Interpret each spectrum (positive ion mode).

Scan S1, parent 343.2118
251.128 18 / 233.136 20 / 211.097 37 C11H15O4+ / 205.122 19 / 203.143 18 / 193.086 31 / 175.189 47 / 174.185 48 / 169.086 19 C9H13O3+ / 165.091 47 C10H13O2+ / 152.079 35 / 151.112 20 C10H15O+ / 151.076 46 C9H11O2+ / 137.133 19 C10H17+ / 125.060 25 C7H9O2+ / 123.081 22 C8H11O+ / 108.089 50 / 107.086 100 C8H11+
Call: The ion is C18H31O6+. Another ion of the same compound would help confirm this. (p = 0.91). Eluted at 355 s.

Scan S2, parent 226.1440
226.142 12 C12H20NO3+ precursor / 208.133 100 C12H18NO2+ loss of H2O / 191.107 16 C12H15O2+ loss of H2O + NH3 / 190.122 10 C12H16NO+ loss of 2 H2O / 180.138 2 / 150.100 4 / 149.060 15 C9H9O2+ loss of C3H11NO / 126.091 2 / 114.091 9 C6H12NO+ / 112.076 3 / 96.081 93 C6H10N+ / 95.049 11 C6H7O+ / 79.054 3
Call: The ion is C12H20NO3+. (p = 1.00). Eluted at 355 s.

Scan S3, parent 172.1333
172.133 25 C9H18NO2+ precursor / 155.107 16 C9H15O2+ loss of NH3 / 154.123 5 C9H16NO+ loss of H2O / 137.096 6 C9H13O+ loss of H2O + NH3 / 130.086 26 C6H12NO2+ loss of C3H6 / 119.086 7 C9H11+ loss of 2 H2O + NH3 / 111.080 4 / 109.101 93 C8H13+ loss of CH5NO2 / 95.086 7 C7H11+ loss of C2H7NO2 / 93.070 3 / 91.054 3 / 88.039 100 C3H6NO2+ loss of C6H12 / 83.086 5 C6H11+ loss of C3H7NO2 / 81.070 5 C6H9+ loss of C3H9NO2
Call: The ion is C9H18NO2+. (p = 0.99). Eluted at 356 s.

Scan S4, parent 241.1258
241.125 59 C13H21O2S+ precursor / 223.133 19 / 205.122 31 C13H17O2+ loss of H4S / 191.143 21 C13H19O+ loss of H2OS / 173.133 100 C13H17+ loss of H4O2S / 165.073 47 C10H13S+ loss of C3H8O2 / 147.117 21 C11H15+ loss of C2H6O2S / 145.101 22 C11H13+ loss of C2H8O2S / 133.101 94 C10H13+ / 131.086 30 C10H11+ / 123.117 27 C9H15+ / 121.101 26 C9H13+ / 119.086 21 C9H11+ / 107.086 24 C8H11+ / 105.070 23 C8H9+ / 95.086 23 C7H11+ / 93.070 19 C7H9+ / 91.054 44 C7H7+
Call: Tentative composition C13H21O2S+. (p = 0.63). Eluted at 357 s.

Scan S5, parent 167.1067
167.107 34 C10H15O2+ precursor / 149.096 45 C10H13O+ loss of H2O / 139.112 5 C9H15O+ loss of CO / 131.086 8 C10H11+ loss of 2 H2O / 125.096 7 C8H13O+ loss of C2H2O / 121.101 33 C9H13+ loss of CH2O2 / 109.065 32 C7H9O+ loss of C3H6O / 107.086 100 C8H11+ loss of C2H4O2 / 105.070 11 C8H9+ loss of C2H6O2 / 102.970 4 / 97.065 3 / 95.086 5 C7H11+ loss of C3H4O2 / 93.070 14 C7H9+ loss of C3H6O2 / 91.054 4 C7H7+ loss of C3H8O2 / 85.065 13 C5H9O+ loss of C5H6O / 84.960 12 / 81.070 9 C6H9+ loss of C4H6O2 / 79.054 12 C6H7+ loss of C4H8O2
Call: The ion is C10H15O2+. (p = 1.00). Eluted at 359 s.

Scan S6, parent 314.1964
297.169 10 C16H25O5+ loss of NH3 / 279.159 100 C16H23O4+ loss of H2O + NH3 / 261.149 49 C16H21O3+ loss of 2 H2O + NH3 / 251.165 6 C15H23O3+ loss of CH5NO2 / 243.138 19 C16H19O2+ loss of H9NO3 / 233.154 11 C15H21O2+ loss of CH7NO3 / 219.138 20 C14H19O2+ loss of C2H9NO3 / 203.107 16 C13H15O2+ / 201.127 16 C14H17O+ / 179.107 6 C11H15O2+ / 177.127 7 C12H17O+ / 175.112 17 / 161.096 14 C11H13O+ / 159.117 9 C12H15+ / 154.123 5 C9H16NO+ / 133.101 8 C10H13+ / 123.080 6 C8H11O+ / 107.086 5 C8H11+
Call: The ion is C16H28NO5+. (p = 1.00). Eluted at 359 s.

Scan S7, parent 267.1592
250.180 71 / 249.149 100 C15H21O3+ loss of H2O / 231.138 81 C15H19O2+ loss of 2 H2O / 207.138 40 C13H19O2+ loss of C2H4O2 / 203.143 44 C14H19O+ loss of CH2O2 + H2O / 191.107 54 C12H15O2+ loss of C3H8O2 / 189.127 65 C13H17O+ loss of C2H6O3 / 173.096 51 C12H13O+ loss of C3H10O3 / 171.117 35 C13H15+ loss of C2H8O4 / 149.096 41 C10H13O+ / 145.101 37 C11H13+ / 137.096 54 C9H13O+ / 123.080 34 C8H11O+ / 121.101 35 C9H13+ / 119.086 35 C9H11+ / 109.065 37 C7H9O+ / 107.086 44 C8H11+ / 99.044 48 C5H7O2+
Call: The ion is C15H23O4+. (p = 1.00). Eluted at 359 s.
Ranked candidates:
  Dihydroartemisinin, CC1CCC2C(C)C(O)OC3OC4(C)CCC1C32OO4 as [M+H-H2O]+ 0.05
  CC1=COC2OC3(C)CCC4C(C)CCC1C24OO3 as [M+H]+ 0.05
  none of these 0.90

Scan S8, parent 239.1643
221.154 23 C14H21O2+ loss of H2O / 203.143 5 C14H19O+ loss of 2 H2O / 181.122 5 C11H17O2+ loss of C3H6O / 163.112 67 C11H15O+ loss of C3H8O2 / 161.133 4 C12H17+ loss of C2H6O3 / 161.096 3 / 145.101 53 C11H13+ loss of C3H10O3 / 126.091 6 / 123.080 11 C8H11O+ / 121.101 11 C9H13+ / 119.086 4 C9H11+ / 111.080 4 C7H11O+ / 109.065 4 / 107.085 5 C8H11+ / 105.070 100 C8H9+ / 99.044 3 / 95.086 3 / 93.070 3
Call: The ion is C14H23O3+. (p = 1.00). Eluted at 360 s.

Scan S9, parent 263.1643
263.164 37 C16H23O3+ precursor / 245.154 59 C16H21O2+ loss of H2O / 227.143 21 C16H19O+ loss of 2 H2O / 217.158 17 C15H21O+ loss of CH2O2 / 217.123 22 C14H17O2+ loss of C2H6O / 205.122 67 C13H17O2+ loss of C3H6O / 203.143 43 C14H19O+ loss of C2H4O2 / 187.112 52 C13H15O+ loss of C3H8O2 / 185.133 18 C14H17+ loss of C2H6O3 / 177.128 16 C12H17O+ loss of C4H6O2 / 175.112 20 C12H15O+ loss of C4H8O2 / 163.112 40 C11H15O+ / 161.096 16 C11H13O+ / 159.117 35 C12H15+ / 147.081 25 C10H11O+ / 145.101 39 C11H13+ / 121.101 19 C9H13+ / 85.065 100 C5H9O+
Call: The ion is C16H23O3+. (p = 1.00). Eluted at 361 s.

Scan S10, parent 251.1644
251.165 66 C15H23O3+ precursor / 233.154 100 C15H21O2+ loss of H2O / 215.143 94 C15H19O+ loss of 2 H2O / 191.143 47 C13H19O+ loss of C2H4O2 / 189.127 42 C13H17O+ loss of C2H6O2 / 175.112 85 C12H15O+ loss of C3H8O2 / 173.133 64 C13H17+ loss of C2H6O3 / 157.101 48 C12H13+ loss of C3H10O3 / 149.096 42 C10H13O+ / 145.101 48 C11H13+ / 133.101 60 C10H13+ / 123.080 71 C8H11O+ / 119.086 42 C9H11+ / 109.065 52 C7H9O+ / 107.086 44 C8H11+ / 99.044 48 C5H7O2+ / 95.049 46 C6H7O+ / 93.070 42 C7H9+
Call: Likely formula C15H22O3 ([M+H]+, ion C15H23O3+). (p = 0.77). Eluted at 362 s.

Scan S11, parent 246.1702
169.122 10 C10H17O2+ loss of C2H7NO2 / 151.112 15 C10H15O+ loss of C2H9NO3 / 144.102 10 / 133.101 6 C10H13+ / 123.117 100 C9H15+ / 109.101 6 C8H13+ / 107.086 62 C8H11+ / 98.096 3 / 93.070 7 C7H9+ / 81.070 6 C6H9+
Call: The ion is C12H24NO4+. Class: Prenol lipids. (p = 1.00). Eluted at 364 s.

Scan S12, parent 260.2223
260.222 56 C14H30NO3+ precursor / 218.175 100 C11H24NO3+ loss of C3H6 / 174.185 68 C10H24NO+ loss of C4H6O2 / 156.175 35 C10H22N+ / 143.107 4 C8H15O2+ / 130.159 2 / 118.123 4 / 114.128 3 / 100.112 5 C6H14N+ / 89.023 10 C3H5O3+
Call: Likely formula C14H29NO3 ([M+H]+, ion C14H30NO3+). (p = 0.88). Eluted at 364 s.

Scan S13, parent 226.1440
209.117 25 C12H17O3+ loss of NH3 / 208.133 95 C12H18NO2+ loss of H2O / 194.118 8 C11H16NO2+ loss of CH4O / 191.107 72 C12H15O2+ loss of H2O + NH3 / 190.121 9 / 167.107 5 C10H15O2+ loss of C2H5NO / 163.112 16 C11H15O+ loss of CH5NO2 / 150.100 7 / 149.096 8 C10H13O+ loss of C2H7NO2 / 149.060 16 C9H9O2+ loss of C3H11NO / 145.101 12 C11H13+ loss of CH7NO3 / 132.089 5 / 121.101 10 C9H13+ / 114.091 10 C6H12NO+ / 111.044 25 C6H7O2+ / 109.065 9 C7H9O+ / 96.081 100 C6H10N+ / 95.049 13 C6H7O+
Call: The ion is C12H20NO3+. (p = 1.00). Eluted at 364 s.

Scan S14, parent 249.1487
249.149 74 C15H21O3+ precursor / 231.138 100 C15H19O2+ loss of H2O / 213.128 36 C15H17O+ loss of 2 H2O / 203.143 38 C14H19O+ loss of CH2O2 / 203.106 23 C13H15O2+ loss of C2H6O / 191.107 33 C12H15O2+ loss of C3H6O / 189.127 93 C13H17O+ loss of C2H4O2 / 173.096 59 C12H13O+ loss of C3H8O2 / 171.117 34 C13H15+ loss of C2H6O3 / 161.133 24 C12H17+ loss of C3H4O3 / 161.096 24 C11H13O+ loss of C4H8O2 / 149.096 30 C10H13O+ / 147.117 31 C11H15+ / 145.101 42 C11H13+ / 133.101 22 C10H13+ / 131.086 34 C10H11+ / 119.086 25 C9H11+ / 109.065 25 C7H9O+
Call: The ion is C15H21O3+. Class: Prenol lipids. (p = 1.00). Eluted at 365 s.

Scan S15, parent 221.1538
221.154 100 C14H21O2+ precursor / 203.143 12 C14H19O+ loss of H2O / 203.107 10 / 179.107 7 C11H15O2+ loss of C3H6 / 175.112 10 C12H15O+ loss of C2H6O / 163.112 37 C11H15O+ loss of C3H6O / 163.075 9 C10H11O2+ loss of C4H10 / 161.133 9 C12H17+ loss of C2H4O2 / 161.096 12 C11H13O+ loss of C3H8O / 145.101 33 C11H13+ loss of C3H8O2 / 133.101 9 C10H13+ loss of C4H8O2 / 123.080 7 C8H11O+ loss of C6H10O / 121.101 11 C9H13+ / 119.086 11 C9H11+ / 109.065 10 C7H9O+ / 105.070 33 C8H9+ / 99.081 7 C6H11O+ / 85.065 7 C5H9O+
Call: The ion is C14H21O2+. (p = 1.00). Eluted at 366 s.

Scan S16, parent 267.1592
267.163 43 / 250.180 75 / 249.149 100 C15H21O3+ loss of H2O / 231.138 72 C15H19O2+ loss of 2 H2O / 203.143 80 C14H19O+ loss of CH2O2 + H2O / 191.107 47 C12H15O2+ loss of C3H8O2 / 189.128 54 C13H17O+ loss of C2H6O3 / 165.091 50 C10H13O2+ / 149.096 39 C10H13O+ / 145.101 46 C11H13+ / 137.096 62 C9H13O+ / 123.080 40 C8H11O+ / 121.101 40 C9H13+ / 119.086 40 C9H11+ / 111.081 44 C7H11O+ / 109.065 41 C7H9O+ / 107.086 50 C8H11+ / 99.044 59 C5H7O2+
Call: The ion is C15H23O4+. Class: Prenol lipids. (p = 1.00). Eluted at 367 s.

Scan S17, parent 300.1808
283.154 43 C15H23O5+ loss of NH3 / 265.144 100 C15H21O4+ loss of H2O + NH3 / 247.133 45 C15H19O3+ loss of 2 H2O + NH3 / 229.123 8 C15H17O2+ loss of H9NO3 / 223.133 60 C13H19O3+ loss of C2H7NO2 / 219.138 7 C14H19O2+ loss of CH7NO3 / 205.122 41 C13H17O2+ loss of C2H9NO3 / 187.112 9 C13H15O+ / 183.102 40 C10H15O3+ / 167.107 10 C10H15O2+ / 165.091 15 C10H13O2+ / 163.112 9 C11H15O+ / 149.096 9 C10H13O+ / 145.101 8 C11H13+ / 137.096 15 C9H13O+ / 112.076 9 / 101.060 14 C5H9O2+ / 99.044 36 C5H7O2+
Call: The ion is C15H26NO5+. (p = 1.00). Eluted at 367 s.

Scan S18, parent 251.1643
251.164 81 C15H23O3+ precursor / 233.154 100 C15H21O2+ loss of H2O / 215.143 56 C15H19O+ loss of 2 H2O / 193.122 36 C12H17O2+ loss of C3H6O / 191.143 64 C13H19O+ loss of C2H4O2 / 175.112 83 C12H15O+ loss of C3H8O2 / 173.133 58 C13H17+ loss of C2H6O3 / 157.101 42 C12H13+ loss of C3H10O3 / 147.117 39 C11H15+ / 145.101 37 C11H13+ / 133.101 52 C10H13+ / 125.096 87 C8H13O+ / 123.080 63 C8H11O+ / 109.065 71 C7H9O+ / 107.086 37 C8H11+ / 105.070 37 C8H9+ / 99.044 65 / 81.070 44 C6H9+
Call: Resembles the [M+H-2H2O]+ spectrum of Dihydroartemisinin (CC1CCC2C(C)C(O)OC3OC4(C)CCC1C32OO4, m/z 249.1485); the precursor differs by +H2. That gives C15H23O3+. The link is tentative. Eluted at 367 s.

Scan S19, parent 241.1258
241.125 71 C13H21O2S+ precursor / 191.143 29 C13H19O+ loss of H2OS / 191.107 20 C12H15O2+ loss of CH6S / 173.133 91 C13H17+ loss of H4O2S / 165.073 44 C10H13S+ loss of C3H8O2 / 145.101 24 C11H13+ loss of C2H8O2S / 133.101 100 C10H13+ / 131.086 29 C10H11+ / 123.117 42 C9H15+ / 123.080 24 C8H11O+ / 121.101 39 C9H13+ / 119.086 23 C9H11+ / 107.086 27 C8H11+ / 105.070 22 C8H9+ / 99.080 19 C6H11O+ / 95.086 21 C7H11+ / 93.070 20 C7H9+ / 81.070 21 C6H9+
Call: Tentative composition C13H21O2S+. (p = 0.63). Eluted at 369 s.

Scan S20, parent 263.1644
263.164 64 C16H23O3+ precursor / 245.154 94 C16H21O2+ loss of H2O / 227.143 28 C16H19O+ loss of 2 H2O / 221.154 30 / 217.123 40 C14H17O2+ loss of C2H6O / 205.122 50 C13H17O2+ loss of C3H6O / 203.143 100 C14H19O+ loss of C2H4O2 / 203.107 38 C13H15O2+ loss of C3H8O / 187.112 51 C13H15O+ loss of C3H8O2 / 185.132 65 C14H17+ loss of C2H6O3 / 175.112 42 C12H15O+ loss of C4H8O2 / 163.112 52 / 159.117 42 C12H15+ / 157.101 50 C12H13+ / 145.101 75 C11H13+ / 123.080 30 C8H11O+ / 119.086 49 C9H11+ / 85.065 72
Call: Level 3: related to the [M+H]+ ion of parthenolide, C=C1C(=O)OC2C1CCC(C)=CCCC1(C)OC21, with +CH2 (+14.0157 Da). That gives C16H22O3 ([M+H]+). Treat the relationship as a lead only. Eluted at 370 s.

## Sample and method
Source given for the study: environmental samples
Instrument: Q Exactive
Study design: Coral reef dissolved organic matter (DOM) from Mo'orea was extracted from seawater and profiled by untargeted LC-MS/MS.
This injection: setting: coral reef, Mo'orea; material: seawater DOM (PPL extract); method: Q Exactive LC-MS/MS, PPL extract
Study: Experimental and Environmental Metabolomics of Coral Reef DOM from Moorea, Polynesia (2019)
